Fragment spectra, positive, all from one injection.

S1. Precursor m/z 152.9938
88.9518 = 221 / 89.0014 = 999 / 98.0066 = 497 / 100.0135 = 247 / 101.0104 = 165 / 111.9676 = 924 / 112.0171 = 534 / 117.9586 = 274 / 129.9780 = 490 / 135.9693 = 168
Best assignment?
Unassigned. tR 798 s.

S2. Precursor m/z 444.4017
81.0695 = 44 "C6H9+" / 121.1004 = 134 "C9H13+" / 139.1108 = 269 "C9H15O+" / 185.1159 = 97 "C10H17O3+" / 203.1264 = 999 "C10H19O4+" / 315.2513 = 34
Which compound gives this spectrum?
Composition C26H54NO4+; not identified further. Likely class: Fatty Acyls. Estimated probability 1.00. tR 765 s.

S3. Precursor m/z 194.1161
107.0483 = 40 "C7H7O+ (loss of C4H9NO)" / 108.9604 = 68 / 111.9676 = 50 / 129.9783 = 41 / 135.0431 = 472 "C8H7O2+ (loss of C3H9N)" / 141.9696 = 61 / 142.9770 = 42 / 170.9720 = 121 / 188.9225 = 33 / 194.1162 = 999 "precursor"
Which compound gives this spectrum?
Composition C11H16NO2+; not identified further. Estimated probability 0.96. tR 830 s.
Structure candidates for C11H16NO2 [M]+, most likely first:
  (4-carboxyphenyl)methyl-trimethylazanium, C[N+](C)(C)Cc1ccc(C(=O)O)cc1, p=0.29
  not listed, p=0.71

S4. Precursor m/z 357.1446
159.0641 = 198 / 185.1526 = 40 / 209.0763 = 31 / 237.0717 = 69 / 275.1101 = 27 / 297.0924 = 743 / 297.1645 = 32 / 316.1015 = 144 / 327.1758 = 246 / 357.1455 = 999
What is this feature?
No confident match or formula. tR 756 s.

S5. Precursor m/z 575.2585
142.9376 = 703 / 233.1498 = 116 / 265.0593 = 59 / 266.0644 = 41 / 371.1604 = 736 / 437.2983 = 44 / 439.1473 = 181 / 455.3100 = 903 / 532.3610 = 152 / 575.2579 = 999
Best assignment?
Unknown. tR 757 s.

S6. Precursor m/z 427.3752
81.0695 = 62 "C6H9+" / 93.0693 = 36 / 97.1005 = 38 / 111.1161 = 32 / 121.1004 = 183 "C9H13+" / 139.1108 = 330 "C9H15O+" / 149.0951 = 38 / 185.1159 = 84 "C10H17O3+" / 203.1264 = 999 "C10H19O4+"
What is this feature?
Ion C26H51O4+, likely [M+H]+ of C26H50O4; structure open. Likely class: Fatty Acyls. Estimated probability 0.99. tR 765 s.
Structure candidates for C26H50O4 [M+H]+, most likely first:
  bis (2ethylhexyl) sebacate, CCCCC(CC)COC(=O)CCCCCCCCC(=O)OCC(CC)CCCC, p=0.23
  Dioctyl sebacate, CCCCCCCCOC(=O)CCCCCCCCC(=O)OCCCCCCCC, p=0.09
  10-O-(2-ethylhexyl) 1-O-octyl decanedioate, CCCCCCCCOC(=O)CCCCCCCCC(=O)OCC(CC)CCCC, p=0.05
  bis(6-methylheptyl) decanedioate, CC(C)CCCCCOC(=O)CCCCCCCCC(=O)OCCCCCC(C)C, p=0.04
  not listed, p=0.59

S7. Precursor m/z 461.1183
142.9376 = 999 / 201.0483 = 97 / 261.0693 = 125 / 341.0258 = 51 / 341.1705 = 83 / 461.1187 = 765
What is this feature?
Unassigned. tR 761 s.

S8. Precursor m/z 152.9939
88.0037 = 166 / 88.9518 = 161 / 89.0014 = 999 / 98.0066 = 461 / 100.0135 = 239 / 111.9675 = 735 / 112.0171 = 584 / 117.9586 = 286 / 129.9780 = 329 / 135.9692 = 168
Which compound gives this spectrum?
Unknown. tR 791 s.

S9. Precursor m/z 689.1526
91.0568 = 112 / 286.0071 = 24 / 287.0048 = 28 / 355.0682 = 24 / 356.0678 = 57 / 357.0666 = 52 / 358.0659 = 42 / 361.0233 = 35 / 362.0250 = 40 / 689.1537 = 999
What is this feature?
No confident match or formula. tR 776 s.

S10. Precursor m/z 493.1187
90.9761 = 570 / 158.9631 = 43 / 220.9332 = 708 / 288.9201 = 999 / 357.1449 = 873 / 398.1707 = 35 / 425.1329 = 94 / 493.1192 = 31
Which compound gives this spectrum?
Unknown. tR 785 s.

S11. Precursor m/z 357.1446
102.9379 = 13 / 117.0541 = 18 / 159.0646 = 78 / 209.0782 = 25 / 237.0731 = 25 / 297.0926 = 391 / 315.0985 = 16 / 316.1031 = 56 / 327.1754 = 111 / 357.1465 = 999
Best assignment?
Not annotated. tR 762 s.

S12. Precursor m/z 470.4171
90.9763 = 248 / 99.0438 = 153 "C5H7O2+" / 129.9867 = 368 / 139.1113 = 175 "C9H15O+" / 158.9628 = 121 / 183.1006 = 126 "C10H15O3+" / 185.1171 = 92 / 203.1263 = 999 "C10H19O4+" / 265.9615 = 179 / 402.1774 = 102
Best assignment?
Ion C28H56NO4+, likely [M+NH4]+ of C28H52O4; structure open. Estimated probability 0.93. tR 765 s.
Structure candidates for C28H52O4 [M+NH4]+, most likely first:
  10-[(Z)-octadec-9-enoxy]-10-oxodecanoic acid, CCCCCCCCC=CCCCCCCCCOC(=O)CCCCCCCCC(=O)O, p=0.08
  10-O-[(E)-dec-4-enyl] 1-O-octyl decanedioate, CCCCCC=CCCCOC(=O)CCCCCCCCC(=O)OCCCCCCCC, p=0.07
  not listed, p=0.85

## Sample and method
Source given for the study: environmental samples
Mass spectrometer: Q Exactive
Preparation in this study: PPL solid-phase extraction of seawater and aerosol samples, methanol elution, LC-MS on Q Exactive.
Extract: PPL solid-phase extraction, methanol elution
Time: bloom 3
Title: IIN - MART2018 Sea Spray Aerosol
